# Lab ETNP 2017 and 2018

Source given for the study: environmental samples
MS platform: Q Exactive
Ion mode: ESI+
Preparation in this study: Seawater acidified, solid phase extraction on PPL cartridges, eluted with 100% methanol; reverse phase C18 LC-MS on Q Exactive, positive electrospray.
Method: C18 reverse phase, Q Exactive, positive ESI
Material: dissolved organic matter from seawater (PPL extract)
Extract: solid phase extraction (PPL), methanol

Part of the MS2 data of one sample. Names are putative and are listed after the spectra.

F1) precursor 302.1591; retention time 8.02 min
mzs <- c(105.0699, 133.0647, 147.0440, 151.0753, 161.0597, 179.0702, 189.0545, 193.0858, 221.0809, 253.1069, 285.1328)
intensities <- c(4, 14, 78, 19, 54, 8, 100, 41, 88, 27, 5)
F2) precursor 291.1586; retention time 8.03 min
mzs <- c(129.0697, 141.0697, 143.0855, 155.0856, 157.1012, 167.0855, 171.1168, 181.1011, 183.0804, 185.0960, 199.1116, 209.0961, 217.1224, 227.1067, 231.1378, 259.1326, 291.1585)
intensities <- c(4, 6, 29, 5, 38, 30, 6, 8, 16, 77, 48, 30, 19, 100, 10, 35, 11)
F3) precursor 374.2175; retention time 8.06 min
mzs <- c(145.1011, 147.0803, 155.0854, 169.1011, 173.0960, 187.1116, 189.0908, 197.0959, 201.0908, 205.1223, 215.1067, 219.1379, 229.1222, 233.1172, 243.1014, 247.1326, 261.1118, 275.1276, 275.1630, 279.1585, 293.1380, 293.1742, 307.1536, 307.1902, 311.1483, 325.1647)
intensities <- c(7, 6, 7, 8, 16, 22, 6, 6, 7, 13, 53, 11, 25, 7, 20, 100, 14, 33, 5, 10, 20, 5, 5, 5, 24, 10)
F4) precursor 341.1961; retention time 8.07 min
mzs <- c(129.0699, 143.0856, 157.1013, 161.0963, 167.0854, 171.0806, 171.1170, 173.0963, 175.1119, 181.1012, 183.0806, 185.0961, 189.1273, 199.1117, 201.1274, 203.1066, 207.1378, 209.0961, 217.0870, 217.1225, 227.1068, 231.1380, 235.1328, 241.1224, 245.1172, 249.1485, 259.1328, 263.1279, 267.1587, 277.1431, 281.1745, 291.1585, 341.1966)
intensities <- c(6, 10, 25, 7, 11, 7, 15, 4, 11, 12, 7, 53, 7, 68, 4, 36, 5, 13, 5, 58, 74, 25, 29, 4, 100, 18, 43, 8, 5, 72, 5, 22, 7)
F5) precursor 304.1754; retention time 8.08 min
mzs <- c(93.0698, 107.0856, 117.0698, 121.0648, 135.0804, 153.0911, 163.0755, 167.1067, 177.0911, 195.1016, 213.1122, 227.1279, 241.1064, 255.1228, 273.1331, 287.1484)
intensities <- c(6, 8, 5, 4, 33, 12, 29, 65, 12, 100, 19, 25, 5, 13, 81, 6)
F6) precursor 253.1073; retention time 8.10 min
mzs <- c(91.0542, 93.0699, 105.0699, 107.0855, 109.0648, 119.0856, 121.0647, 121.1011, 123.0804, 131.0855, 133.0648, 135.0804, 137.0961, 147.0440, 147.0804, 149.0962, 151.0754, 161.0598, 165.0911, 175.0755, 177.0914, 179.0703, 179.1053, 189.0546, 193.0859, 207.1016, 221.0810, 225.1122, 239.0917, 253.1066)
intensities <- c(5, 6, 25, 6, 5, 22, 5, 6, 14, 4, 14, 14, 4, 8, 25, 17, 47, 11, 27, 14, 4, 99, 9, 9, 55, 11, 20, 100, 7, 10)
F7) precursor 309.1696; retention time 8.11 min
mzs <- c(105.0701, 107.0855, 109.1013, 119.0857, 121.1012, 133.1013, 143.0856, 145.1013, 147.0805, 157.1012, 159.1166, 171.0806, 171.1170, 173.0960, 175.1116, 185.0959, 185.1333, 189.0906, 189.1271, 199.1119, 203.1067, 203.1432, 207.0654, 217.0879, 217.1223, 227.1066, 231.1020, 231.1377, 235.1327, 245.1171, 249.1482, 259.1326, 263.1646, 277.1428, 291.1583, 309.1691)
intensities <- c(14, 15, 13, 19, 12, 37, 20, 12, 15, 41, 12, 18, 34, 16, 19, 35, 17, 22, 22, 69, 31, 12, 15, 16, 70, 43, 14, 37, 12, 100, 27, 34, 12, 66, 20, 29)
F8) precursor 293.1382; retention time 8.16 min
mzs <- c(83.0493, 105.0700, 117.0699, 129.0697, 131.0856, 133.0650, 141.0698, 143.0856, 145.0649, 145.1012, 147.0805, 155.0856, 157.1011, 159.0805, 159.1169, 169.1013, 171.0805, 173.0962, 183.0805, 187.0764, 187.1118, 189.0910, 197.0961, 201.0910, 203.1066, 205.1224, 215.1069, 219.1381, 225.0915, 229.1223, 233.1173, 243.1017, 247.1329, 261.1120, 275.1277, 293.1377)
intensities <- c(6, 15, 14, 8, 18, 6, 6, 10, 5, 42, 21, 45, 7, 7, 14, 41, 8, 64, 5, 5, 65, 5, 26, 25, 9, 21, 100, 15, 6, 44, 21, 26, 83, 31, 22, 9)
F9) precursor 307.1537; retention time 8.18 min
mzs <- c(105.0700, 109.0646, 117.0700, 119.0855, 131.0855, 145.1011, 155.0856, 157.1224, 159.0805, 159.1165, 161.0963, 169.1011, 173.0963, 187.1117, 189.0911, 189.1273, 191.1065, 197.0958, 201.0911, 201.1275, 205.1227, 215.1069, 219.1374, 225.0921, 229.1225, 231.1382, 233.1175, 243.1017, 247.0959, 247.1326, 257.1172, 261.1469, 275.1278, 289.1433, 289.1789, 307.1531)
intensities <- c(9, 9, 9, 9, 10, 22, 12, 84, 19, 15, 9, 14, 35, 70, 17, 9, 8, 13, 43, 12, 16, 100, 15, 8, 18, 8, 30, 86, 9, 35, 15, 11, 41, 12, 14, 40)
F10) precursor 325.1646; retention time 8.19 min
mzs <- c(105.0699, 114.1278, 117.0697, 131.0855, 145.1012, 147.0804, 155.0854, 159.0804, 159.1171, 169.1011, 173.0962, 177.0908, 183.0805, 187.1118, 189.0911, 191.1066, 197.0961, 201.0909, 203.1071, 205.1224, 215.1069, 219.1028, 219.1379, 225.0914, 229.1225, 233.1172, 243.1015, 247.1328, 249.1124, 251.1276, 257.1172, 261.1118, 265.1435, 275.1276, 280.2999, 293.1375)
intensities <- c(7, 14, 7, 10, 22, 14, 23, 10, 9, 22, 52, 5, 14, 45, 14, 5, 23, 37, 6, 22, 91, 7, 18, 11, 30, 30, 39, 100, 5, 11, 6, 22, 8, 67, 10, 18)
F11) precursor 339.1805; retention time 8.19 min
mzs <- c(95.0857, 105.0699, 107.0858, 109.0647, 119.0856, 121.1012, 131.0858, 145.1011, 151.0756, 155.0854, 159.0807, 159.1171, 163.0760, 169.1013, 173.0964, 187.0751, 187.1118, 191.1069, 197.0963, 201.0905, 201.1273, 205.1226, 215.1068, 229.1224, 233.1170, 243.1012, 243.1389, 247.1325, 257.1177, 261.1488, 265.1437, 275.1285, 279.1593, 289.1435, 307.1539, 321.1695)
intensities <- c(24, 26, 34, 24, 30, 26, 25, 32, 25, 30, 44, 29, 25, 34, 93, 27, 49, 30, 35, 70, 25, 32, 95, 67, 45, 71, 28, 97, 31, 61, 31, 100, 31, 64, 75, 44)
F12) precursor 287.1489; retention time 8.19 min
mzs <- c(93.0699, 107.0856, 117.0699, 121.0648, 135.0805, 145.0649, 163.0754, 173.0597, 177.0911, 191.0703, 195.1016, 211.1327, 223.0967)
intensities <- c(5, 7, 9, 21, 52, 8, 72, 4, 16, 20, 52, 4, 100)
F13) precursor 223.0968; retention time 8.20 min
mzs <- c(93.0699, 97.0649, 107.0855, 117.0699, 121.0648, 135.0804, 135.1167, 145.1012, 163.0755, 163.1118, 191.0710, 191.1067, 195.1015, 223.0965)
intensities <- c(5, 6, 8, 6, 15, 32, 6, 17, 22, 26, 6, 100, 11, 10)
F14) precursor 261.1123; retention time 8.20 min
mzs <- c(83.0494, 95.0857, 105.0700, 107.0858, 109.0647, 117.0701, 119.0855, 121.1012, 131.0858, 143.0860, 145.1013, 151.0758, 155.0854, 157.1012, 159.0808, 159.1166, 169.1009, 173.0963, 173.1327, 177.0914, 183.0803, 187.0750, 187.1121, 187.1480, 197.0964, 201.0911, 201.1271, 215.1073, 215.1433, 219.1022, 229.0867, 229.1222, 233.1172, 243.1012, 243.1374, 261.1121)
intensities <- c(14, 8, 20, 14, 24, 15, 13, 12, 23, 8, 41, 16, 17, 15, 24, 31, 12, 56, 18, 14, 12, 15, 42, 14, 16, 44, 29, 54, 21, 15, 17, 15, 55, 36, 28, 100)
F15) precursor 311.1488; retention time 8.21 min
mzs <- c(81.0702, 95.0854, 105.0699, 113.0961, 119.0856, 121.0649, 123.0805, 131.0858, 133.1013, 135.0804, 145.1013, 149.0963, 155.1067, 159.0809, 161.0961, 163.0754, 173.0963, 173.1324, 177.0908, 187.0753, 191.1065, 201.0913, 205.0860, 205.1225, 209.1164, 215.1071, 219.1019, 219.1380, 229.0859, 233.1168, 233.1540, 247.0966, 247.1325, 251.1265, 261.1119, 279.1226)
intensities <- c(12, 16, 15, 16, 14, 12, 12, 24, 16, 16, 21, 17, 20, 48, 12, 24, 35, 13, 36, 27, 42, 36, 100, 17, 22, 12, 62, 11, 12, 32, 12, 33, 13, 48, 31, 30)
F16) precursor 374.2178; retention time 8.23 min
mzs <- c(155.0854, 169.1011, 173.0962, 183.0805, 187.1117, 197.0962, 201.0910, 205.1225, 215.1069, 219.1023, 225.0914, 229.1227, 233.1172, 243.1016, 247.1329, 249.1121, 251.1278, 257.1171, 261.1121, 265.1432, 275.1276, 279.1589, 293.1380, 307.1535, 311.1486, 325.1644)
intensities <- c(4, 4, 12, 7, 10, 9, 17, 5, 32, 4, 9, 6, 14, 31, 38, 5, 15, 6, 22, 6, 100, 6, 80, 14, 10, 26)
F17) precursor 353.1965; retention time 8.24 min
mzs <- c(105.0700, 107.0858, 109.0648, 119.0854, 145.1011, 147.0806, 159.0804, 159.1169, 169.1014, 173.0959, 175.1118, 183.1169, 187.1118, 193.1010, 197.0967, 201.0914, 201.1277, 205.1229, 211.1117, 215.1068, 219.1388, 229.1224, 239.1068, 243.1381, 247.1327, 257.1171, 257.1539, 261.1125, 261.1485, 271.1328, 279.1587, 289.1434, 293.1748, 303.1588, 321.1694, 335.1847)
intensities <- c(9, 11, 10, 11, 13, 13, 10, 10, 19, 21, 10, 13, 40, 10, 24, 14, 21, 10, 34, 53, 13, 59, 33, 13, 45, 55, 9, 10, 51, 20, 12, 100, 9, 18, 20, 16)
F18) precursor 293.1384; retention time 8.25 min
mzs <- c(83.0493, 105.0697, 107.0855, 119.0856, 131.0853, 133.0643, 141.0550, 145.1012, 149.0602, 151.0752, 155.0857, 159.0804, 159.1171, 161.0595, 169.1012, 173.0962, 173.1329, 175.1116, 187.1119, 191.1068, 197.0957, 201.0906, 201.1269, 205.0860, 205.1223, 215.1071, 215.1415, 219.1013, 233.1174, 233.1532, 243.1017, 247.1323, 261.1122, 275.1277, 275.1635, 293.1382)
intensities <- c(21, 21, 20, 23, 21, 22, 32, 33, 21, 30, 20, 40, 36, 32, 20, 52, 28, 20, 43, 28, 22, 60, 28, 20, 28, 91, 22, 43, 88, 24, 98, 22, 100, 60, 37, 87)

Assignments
F1 (302.1591): C14H24NO6+; most likely C14H20O6 as [M+NH4]+. No structure assigned.
Assigned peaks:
m/z 105.0699 C8H9+
m/z 133.0647 C9H9O+
m/z 147.0440 C9H7O2+
m/z 151.0753 C9H11O2+
m/z 161.0597 C10H9O2+
m/z 189.0545 C11H9O3+
m/z 193.0858 C11H13O3+
m/z 221.0809 C12H13O4+ (loss of C2H11NO2)
m/z 253.1069 C13H17O5+ (loss of CH7NO)
m/z 285.1328 C14H21O6+ (loss of NH3)
F2 (291.1586): The ion is C17H23O4+.
Assigned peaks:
m/z 129.0697 C10H9+
m/z 141.0697 C11H9+
m/z 143.0855 C11H11+
m/z 155.0856 C12H11+
m/z 157.1012 C12H13+
m/z 171.1168 C13H15+
m/z 181.1011 C14H13+
m/z 185.0960 C13H13O+
m/z 199.1116 C14H15O+ (loss of C3H8O3)
m/z 209.0961 C15H13O+ (loss of C2H10O3)
m/z 217.1224 C14H17O2+ (loss of C3H6O2)
m/z 227.1067 C15H15O2+ (loss of C2H8O2)
m/z 231.1378 C15H19O2+ (loss of C2H4O2)
m/z 259.1326 C16H19O3+ (loss of CH4O)
m/z 291.1585 C17H23O4+ (precursor)
F3 (374.2175): C18H32NO7+; most likely C18H28O7 as [M+NH4]+. No structure assigned.
Assigned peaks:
m/z 145.1011 C11H13+
m/z 147.0803 C10H11O+
m/z 155.0854 C12H11+
m/z 169.1011 C13H13+
m/z 173.0960 C12H13O+
m/z 187.1116 C13H15O+
m/z 189.0908 C12H13O2+
m/z 197.0959 C14H13O+
m/z 201.0908 C13H13O2+
m/z 205.1223 C13H17O2+
m/z 229.1222 C15H17O2+
m/z 243.1014 C15H15O3+
m/z 247.1326 C15H19O3+
m/z 261.1118 C15H17O4+
m/z 275.1276 C16H19O4+ (loss of C2H13NO3)
m/z 275.1630 C17H23O3+ (loss of CH9NO4)
m/z 279.1585 C16H23O4+ (loss of C2H9NO3)
m/z 293.1380 C16H21O5+ (loss of C2H11NO2)
m/z 293.1742 C17H25O4+ (loss of CH7NO3)
m/z 307.1536 C17H23O5+ (loss of CH9NO2)
m/z 311.1483 C16H23O6+ (loss of C2H9NO)
m/z 325.1647 C17H25O6+ (loss of CH7NO)
F4 (341.1961): C18H29O6+; most likely C18H28O6 as [M+H]+. No structure assigned.
Assigned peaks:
m/z 129.0699 C10H9+
m/z 143.0856 C11H11+
m/z 157.1013 C12H13+
m/z 161.0963 C11H13O+
m/z 167.0854 C13H11+
m/z 171.0806 C12H11O+
m/z 171.1170 C13H15+
m/z 173.0963 C12H13O+
m/z 175.1119 C12H15O+
m/z 181.1012 C14H13+
m/z 183.0806 C13H11O+
m/z 185.0961 C13H13O+
m/z 189.1273 C13H17O+
m/z 207.1378 C13H19O2+
m/z 209.0961 C15H13O+
m/z 227.1068 C15H15O2+
m/z 231.1380 C15H19O2+
m/z 235.1328 C14H19O3+
m/z 241.1224 C16H17O2+
m/z 245.1172 C15H17O3+ (loss of C3H12O3)
m/z 249.1485 C15H21O3+ (loss of C3H8O3)
m/z 259.1328 C16H19O3+ (loss of C2H10O3)
m/z 263.1279 C15H19O4+ (loss of C3H10O2)
m/z 267.1587 C15H23O4+ (loss of C3H6O2)
m/z 277.1431 C16H21O4+ (loss of C2H8O2)
m/z 281.1745 C16H25O4+ (loss of C2H4O2)
m/z 291.1585 C17H23O4+ (loss of CH6O2)
m/z 341.1966 C18H29O6+ (precursor)
F5 (304.1754): C14H26NO6+; most likely C14H22O6 as [M+NH4]+. No structure assigned.
Assigned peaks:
m/z 93.0698 C7H9+
m/z 107.0856 C8H11+
m/z 117.0698 C9H9+
m/z 121.0648 C8H9O+
m/z 135.0804 C9H11O+
m/z 153.0911 C9H13O2+
m/z 163.0755 C10H11O2+
m/z 167.1067 C10H15O2+
m/z 177.0911 C11H13O2+
m/z 195.1016 C11H15O3+
m/z 213.1122 C11H17O4+ (loss of C3H9NO2)
m/z 227.1279 C12H19O4+ (loss of C2H7NO2)
m/z 241.1064 C12H17O5+ (loss of C2H9NO)
m/z 255.1228 C13H19O5+ (loss of CH7NO)
m/z 273.1331 C13H21O6+ (loss of CH5N)
m/z 287.1484 C14H23O6+ (loss of NH3)
F6 (253.1073): The ion is C13H17O5+.
Assigned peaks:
m/z 91.0542 C7H7+
m/z 93.0699 C7H9+
m/z 105.0699 C8H9+
m/z 107.0855 C8H11+
m/z 109.0648 C7H9O+
m/z 119.0856 C9H11+
m/z 121.0647 C8H9O+
m/z 121.1011 C9H13+
m/z 123.0804 C8H11O+
m/z 131.0855 C10H11+
m/z 133.0648 C9H9O+
m/z 135.0804 C9H11O+
m/z 137.0961 C9H13O+
m/z 147.0440 C9H7O2+
m/z 147.0804 C10H11O+
m/z 149.0962 C10H13O+
m/z 151.0754 C9H11O2+
m/z 161.0598 C10H9O2+ (loss of C3H8O3)
m/z 165.0911 C10H13O2+ (loss of C3H4O3)
m/z 175.0755 C11H11O2+ (loss of C2H6O3)
m/z 177.0914 C11H13O2+ (loss of C2H4O3)
m/z 179.0703 C10H11O3+ (loss of C3H6O2)
m/z 189.0546 C11H9O3+ (loss of C2H8O2)
m/z 193.0859 C11H13O3+ (loss of C2H4O2)
m/z 207.1016 C12H15O3+ (loss of CH2O2)
m/z 221.0810 C12H13O4+ (loss of CH4O)
m/z 225.1122 C12H17O4+ (loss of CO)
m/z 239.0917 C12H15O5+ (loss of CH2)
m/z 253.1066 C13H17O5+ (precursor)
F7 (309.1696): The ion is C17H25O5+.
Assigned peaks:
m/z 105.0701 C8H9+
m/z 107.0855 C8H11+
m/z 109.1013 C8H13+
m/z 119.0857 C9H11+
m/z 121.1012 C9H13+
m/z 133.1013 C10H13+
m/z 143.0856 C11H11+
m/z 145.1013 C11H13+
m/z 147.0805 C10H11O+
m/z 157.1012 C12H13+
m/z 159.1166 C12H15+
m/z 171.1170 C13H15+
m/z 173.0960 C12H13O+
m/z 175.1116 C12H15O+
m/z 185.1333 C14H17+
m/z 189.0906 C12H13O2+
m/z 189.1271 C13H17O+
m/z 199.1119 C14H15O+
m/z 203.1067 C13H15O2+
m/z 203.1432 C14H19O+
m/z 207.0654 C11H11O4+
m/z 217.1223 C14H17O2+ (loss of C3H8O3)
m/z 227.1066 C15H15O2+ (loss of C2H10O3)
m/z 231.1020 C14H15O3+ (loss of C3H10O2)
m/z 231.1377 C15H19O2+ (loss of C2H6O3)
m/z 235.1327 C14H19O3+ (loss of C3H6O2)
m/z 245.1171 C15H17O3+ (loss of C2H8O2)
m/z 249.1482 C15H21O3+ (loss of C2H4O2)
m/z 259.1326 C16H19O3+ (loss of CH6O2)
m/z 263.1646 C16H23O3+ (loss of CH2O2)
m/z 277.1428 C16H21O4+ (loss of CH4O)
m/z 291.1583 C17H23O4+ (loss of H2O)
m/z 309.1691 C17H25O5+ (precursor)
F8 (293.1382): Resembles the [M+H]+ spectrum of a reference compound (COC(=O)C1=CC(O)C23OOC1CC2(C)CCC3C(C)C, m/z 297.1697); the precursor differs by -H4. Likely C16H20O5, observed as [M+H]+. The scaffold is a hypothesis. Possibly an in-source product of F10.
Assigned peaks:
m/z 105.0700 C8H9+
m/z 117.0699 C9H9+
m/z 129.0697 C10H9+
m/z 131.0856 C10H11+
m/z 141.0698 C11H9+
m/z 143.0856 C11H11+
m/z 145.0649 C10H9O+
m/z 145.1012 C11H13+
m/z 147.0805 C10H11O+
m/z 155.0856 C12H11+
m/z 157.1011 C12H13+
m/z 159.0805 C11H11O+
m/z 159.1169 C12H15+
m/z 169.1013 C13H13+
m/z 171.0805 C12H11O+
m/z 173.0962 C12H13O+
m/z 183.0805 C13H11O+
m/z 187.1118 C13H15O+
m/z 189.0910 C12H13O2+
m/z 197.0961 C14H13O+ (loss of C2H8O4)
m/z 201.0910 C13H13O2+ (loss of C3H8O3)
m/z 205.1224 C13H17O2+ (loss of C3H4O3)
m/z 215.1069 C14H15O2+ (loss of C2H6O3)
m/z 219.1381 C14H19O2+ (loss of C2H2O3)
m/z 225.0915 C15H13O2+ (loss of CH8O3)
m/z 229.1223 C15H17O2+ (loss of CH2O2 + H2O)
m/z 243.1017 C15H15O3+ (loss of CH6O2)
m/z 247.1329 C15H19O3+ (loss of CH2O2)
m/z 261.1120 C15H17O4+ (loss of CH4O)
m/z 275.1277 C16H19O4+ (loss of H2O)
m/z 293.1377 C16H21O5+ (precursor)
F9 (307.1537): The ion is C17H23O5+.
Assigned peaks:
m/z 105.0700 C8H9+
m/z 109.0646 C7H9O+
m/z 117.0700 C9H9+
m/z 119.0855 C9H11+
m/z 131.0855 C10H11+
m/z 145.1011 C11H13+
m/z 155.0856 C12H11+
m/z 157.1224 C9H17O2+
m/z 159.0805 C11H11O+
m/z 159.1165 C12H15+
m/z 161.0963 C11H13O+
m/z 169.1011 C13H13+
m/z 173.0963 C12H13O+
m/z 187.1117 C13H15O+
m/z 189.0911 C12H13O2+
m/z 189.1273 C13H17O+
m/z 191.1065 C12H15O2+
m/z 197.0958 C14H13O+
m/z 201.0911 C13H13O2+
m/z 201.1275 C14H17O+
m/z 205.1227 C13H17O2+
m/z 215.1069 C14H15O2+ (loss of C3H8O3)
m/z 219.1374 C14H19O2+ (loss of C3H4O3)
m/z 229.1225 C15H17O2+ (loss of C2H6O3)
m/z 231.1382 C15H19O2+ (loss of C2H4O3)
m/z 233.1175 C14H17O3+ (loss of C3H6O2)
m/z 243.1017 C15H15O3+ (loss of C2H8O2)
m/z 247.0959 C14H15O4+ (loss of C3H8O)
m/z 247.1326 C15H19O3+ (loss of C2H4O2)
m/z 257.1172 C16H17O3+ (loss of CH6O2)
m/z 275.1278 C16H19O4+ (loss of CH4O)
m/z 289.1433 C17H21O4+ (loss of H2O)
m/z 307.1531 C17H23O5+ (precursor)
F10 (325.1646): The ion is C17H25O6+.
Assigned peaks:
m/z 105.0699 C8H9+
m/z 117.0697 C9H9+
m/z 131.0855 C10H11+
m/z 145.1012 C11H13+
m/z 147.0804 C10H11O+
m/z 155.0854 C12H11+
m/z 159.0804 C11H11O+
m/z 159.1171 C12H15+
m/z 169.1011 C13H13+
m/z 173.0962 C12H13O+
m/z 177.0908 C11H13O2+
m/z 187.1118 C13H15O+
m/z 189.0911 C12H13O2+
m/z 191.1066 C12H15O2+
m/z 197.0961 C14H13O+
m/z 203.1071 C13H15O2+
m/z 205.1224 C13H17O2+
m/z 215.1069 C14H15O2+
m/z 219.1379 C14H19O2+
m/z 225.0914 C15H13O2+
m/z 229.1225 C15H17O2+ (loss of C2H8O4)
m/z 233.1172 C14H17O3+ (loss of C3H8O3)
m/z 243.1015 C15H15O3+ (loss of C2H10O3)
m/z 247.1328 C15H19O3+ (loss of C2H6O3)
m/z 249.1124 C14H17O4+ (loss of C3H8O2)
m/z 251.1276 C14H19O4+ (loss of C3H6O2)
m/z 257.1172 C16H17O3+ (loss of CH8O3)
m/z 261.1118 C15H17O4+ (loss of C2H8O2)
m/z 265.1435 C15H21O4+ (loss of C2H4O2)
m/z 275.1276 C16H19O4+ (loss of CH6O2)
m/z 293.1375 C16H21O5+ (loss of CH4O)
F11 (339.1805): C18H27O6+; most likely C18H26O6 as [M+H]+. No structure assigned.
Assigned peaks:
m/z 95.0857 C7H11+
m/z 105.0699 C8H9+
m/z 107.0858 C8H11+
m/z 109.0647 C7H9O+
m/z 119.0856 C9H11+
m/z 121.1012 C9H13+
m/z 131.0858 C10H11+
m/z 145.1011 C11H13+
m/z 151.0756 C9H11O2+
m/z 155.0854 C12H11+
m/z 159.0807 C11H11O+
m/z 159.1171 C12H15+
m/z 163.0760 C10H11O2+
m/z 169.1013 C13H13+
m/z 173.0964 C12H13O+
m/z 187.1118 C13H15O+
m/z 191.1069 C12H15O2+
m/z 201.1273 C14H17O+
m/z 205.1226 C13H17O2+
m/z 229.1224 C15H17O2+
m/z 233.1170 C14H17O3+
m/z 243.1012 C15H15O3+ (loss of C3H12O3)
m/z 247.1325 C15H19O3+ (loss of C3H8O3)
m/z 257.1177 C16H17O3+ (loss of C2H10O3)
m/z 261.1488 C16H21O3+ (loss of C2H6O3)
m/z 265.1437 C15H21O4+ (loss of C3H6O2)
m/z 275.1285 C16H19O4+ (loss of C2H8O2)
m/z 279.1593 C16H23O4+ (loss of C2H4O2)
m/z 289.1435 C17H21O4+ (loss of CH6O2)
m/z 307.1539 C17H23O5+ (loss of CH4O)
m/z 321.1695 C18H25O5+ (loss of H2O)
F12 (287.1489): C14H23O6+; most likely C14H22O6 as [M+H]+. No structure assigned.
Assigned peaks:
m/z 93.0699 C7H9+
m/z 107.0856 C8H11+
m/z 117.0699 C9H9+
m/z 121.0648 C8H9O+
m/z 135.0805 C9H11O+
m/z 145.0649 C10H9O+
m/z 173.0597 C11H9O2+
m/z 177.0911 C11H13O2+
m/z 191.0703 C11H11O3+ (loss of C3H12O3)
m/z 195.1016 C11H15O3+ (loss of C3H8O3)
m/z 211.1327 C12H19O3+ (loss of C2H4O3)
m/z 223.0967 C12H15O4+ (loss of C2H8O2)
F13 (223.0968): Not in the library, but it fragments like 2-Methyl-3-methoxy-4-phenylbutyric acid (COC(Cc1ccccc1)C(C)C(=O)O) offset by +13.9793 = +O -H2. Likely C12H14O4, observed as [M+H]+. The link is tentative. Possibly an in-source product of F12.
Assigned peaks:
m/z 93.0699 C7H9+
m/z 107.0855 C8H11+
m/z 117.0699 C9H9+
m/z 121.0648 C8H9O+
m/z 135.0804 C9H11O+ (loss of C3H4O3)
m/z 135.1167 C10H15+ (loss of C2O4)
m/z 145.1012 C11H13+ (loss of CH2O4)
m/z 163.0755 C10H11O2+ (loss of C2H4O2)
m/z 195.1015 C11H15O3+ (loss of CO)
m/z 223.0965 C12H15O4+ (precursor)
F14 (261.1123): The ion is C15H17O4+.
Assigned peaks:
m/z 83.0494 C5H7O+
m/z 95.0857 C7H11+
m/z 105.0700 C8H9+
m/z 107.0858 C8H11+
m/z 109.0647 C7H9O+
m/z 117.0701 C9H9+
m/z 119.0855 C9H11+
m/z 121.1012 C9H13+
m/z 131.0858 C10H11+
m/z 143.0860 C11H11+
m/z 145.1013 C11H13+
m/z 151.0758 C9H11O2+
m/z 155.0854 C12H11+
m/z 157.1012 C12H13+
m/z 159.0808 C11H11O+
m/z 159.1166 C12H15+
m/z 169.1009 C13H13+ (loss of C2H4O4)
m/z 173.0963 C12H13O+ (loss of C3H4O3)
m/z 173.1327 C13H17+ (loss of C2O4)
m/z 177.0914 C11H13O2+ (loss of C4H4O2)
m/z 183.0803 C13H11O+ (loss of C2H6O3)
m/z 187.0750 C12H11O2+ (loss of C3H6O2)
m/z 187.1121 C13H15O+ (loss of C2H2O3)
m/z 197.0964 C14H13O+ (loss of CH2O2 + H2O)
m/z 201.0911 C13H13O2+ (loss of C2H4O2)
m/z 215.1073 C14H15O2+ (loss of CH2O2)
m/z 219.1022 C13H15O3+ (loss of C2H2O)
m/z 229.0867 C14H13O3+ (loss of CH4O)
m/z 233.1172 C14H17O3+ (loss of CO)
m/z 243.1012 C15H15O3+ (loss of H2O)
m/z 261.1121 C15H17O4+ (precursor)
F15 (311.1488): C16H23O6+; most likely C16H22O6 as [M+H]+. No structure assigned.
Ranked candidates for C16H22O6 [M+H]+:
0.07 COC(=O)CCc1oc(CCCC(C)=O)c(C)c1C(=O)OC
0.03 trimethyl 6,7-dimethylidenecyclooctane-1,1,4-tricarboxylate, C=C1CC(C(=O)OC)CCC(C(=O)OC)(C(=O)OC)CC1=C
0.90 none of these
Assigned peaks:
m/z 81.0702 C6H9+
m/z 95.0854 C7H11+
m/z 105.0699 C8H9+
m/z 113.0961 C7H13O+
m/z 119.0856 C9H11+
m/z 121.0649 C8H9O+
m/z 123.0805 C8H11O+
m/z 131.0858 C10H11+
m/z 133.1013 C10H13+
m/z 135.0804 C9H11O+
m/z 145.1013 C11H13+
m/z 149.0963 C10H13O+
m/z 155.1067 C9H15O2+
m/z 159.0809 C11H11O+
m/z 161.0961 C11H13O+
m/z 163.0754 C10H11O2+
m/z 173.0963 C12H13O+
m/z 173.1324 C13H17+
m/z 177.0908 C11H13O2+
m/z 191.1065 C12H15O2+
m/z 201.0913 C13H13O2+
m/z 205.0860 C12H13O3+
m/z 205.1225 C13H17O2+
m/z 209.1164 C12H17O3+
m/z 215.1071 C14H15O2+ (loss of C2H8O4)
m/z 219.1019 C13H15O3+ (loss of C3H8O3)
m/z 219.1380 C14H19O2+ (loss of C2H4O4)
m/z 229.0859 C14H13O3+ (loss of C2H10O3)
m/z 233.1168 C14H17O3+ (loss of C2H6O3)
m/z 233.1540 C15H21O2+ (loss of CH2O4)
m/z 247.0966 C14H15O4+ (loss of C2H8O2)
m/z 247.1325 C15H19O3+ (loss of CH2O2 + H2O)
m/z 261.1119 C15H17O4+ (loss of CH6O2)
m/z 279.1226 C15H19O5+ (loss of CH4O)
F16 (374.2178): C18H32NO7+; most likely C18H28O7 as [M+NH4]+. No structure assigned.
Assigned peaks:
m/z 155.0854 C12H11+
m/z 169.1011 C13H13+
m/z 173.0962 C12H13O+
m/z 183.0805 C13H11O+
m/z 187.1117 C13H15O+
m/z 197.0962 C14H13O+
m/z 201.0910 C13H13O2+
m/z 205.1225 C13H17O2+
m/z 229.1227 C15H17O2+
m/z 243.1016 C15H15O3+
m/z 247.1329 C15H19O3+
m/z 257.1171 C16H17O3+
m/z 261.1121 C15H17O4+
m/z 265.1432 C15H21O4+
m/z 275.1276 C16H19O4+ (loss of C2H13NO3)
m/z 279.1589 C16H23O4+ (loss of C2H9NO3)
m/z 293.1380 C16H21O5+ (loss of C2H11NO2)
m/z 307.1535 C17H23O5+ (loss of CH9NO2)
m/z 311.1486 C16H23O6+ (loss of C2H9NO)
m/z 325.1644 C17H25O6+ (loss of CH7NO)
F17 (353.1965): C19H29O6+; most likely C19H28O6 as [M+H]+. No structure assigned.
Assigned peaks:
m/z 105.0700 C8H9+
m/z 107.0858 C8H11+
m/z 109.0648 C7H9O+
m/z 119.0854 C9H11+
m/z 145.1011 C11H13+
m/z 147.0806 C10H11O+
m/z 159.0804 C11H11O+
m/z 159.1169 C12H15+
m/z 169.1014 C13H13+
m/z 173.0959 C12H13O+
m/z 175.1118 C12H15O+
m/z 183.1169 C14H15+
m/z 187.1118 C13H15O+
m/z 193.1010 C15H13+
m/z 201.1277 C14H17O+
m/z 205.1229 C13H17O2+
m/z 219.1388 C14H19O2+
m/z 239.1068 C16H15O2+
m/z 243.1381 C16H19O2+
m/z 247.1327 C15H19O3+
m/z 257.1171 C16H17O3+ (loss of C3H12O3)
m/z 257.1539 C17H21O2+ (loss of C2H8O4)
m/z 261.1485 C16H21O3+ (loss of C3H8O3)
m/z 271.1328 C17H19O3+ (loss of C2H10O3)
m/z 279.1587 C16H23O4+ (loss of C3H6O2)
m/z 289.1434 C17H21O4+ (loss of C2H8O2)
m/z 293.1748 C17H25O4+ (loss of C2H4O2)
m/z 303.1588 C18H23O4+ (loss of CH6O2)
m/z 321.1694 C18H25O5+ (loss of CH4O)
m/z 335.1847 C19H27O5+ (loss of H2O)
F18 (293.1384): The ion is C16H21O5+.
Assigned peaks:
m/z 83.0493 C5H7O+
m/z 105.0697 C8H9+
m/z 107.0855 C8H11+
m/z 119.0856 C9H11+
m/z 131.0853 C10H11+
m/z 133.0643 C9H9O+
m/z 141.0550 C7H9O3+
m/z 145.1012 C11H13+
m/z 149.0602 C9H9O2+
m/z 151.0752 C9H11O2+
m/z 155.0857 C12H11+
m/z 159.0804 C11H11O+
m/z 159.1171 C12H15+
m/z 161.0595 C10H9O2+
m/z 169.1012 C13H13+
m/z 173.0962 C12H13O+
m/z 173.1329 C13H17+
m/z 175.1116 C12H15O+
m/z 187.1119 C13H15O+
m/z 191.1068 C12H15O2+
m/z 197.0957 C14H13O+ (loss of C2H8O4)
m/z 201.0906 C13H13O2+ (loss of C3H8O3)
m/z 201.1269 C14H17O+ (loss of C2H4O4)
m/z 205.0860 C12H13O3+ (loss of C4H8O2)
m/z 205.1223 C13H17O2+ (loss of C3H4O3)
m/z 215.1071 C14H15O2+ (loss of C2H6O3)
m/z 219.1013 C13H15O3+ (loss of C3H6O2)
m/z 233.1174 C14H17O3+ (loss of C2H4O2)
m/z 243.1017 C15H15O3+ (loss of CH6O2)
m/z 247.1323 C15H19O3+ (loss of CH2O2)
m/z 261.1122 C15H17O4+ (loss of CH4O)
m/z 275.1277 C16H19O4+ (loss of H2O)
m/z 293.1382 C16H21O5+ (precursor)
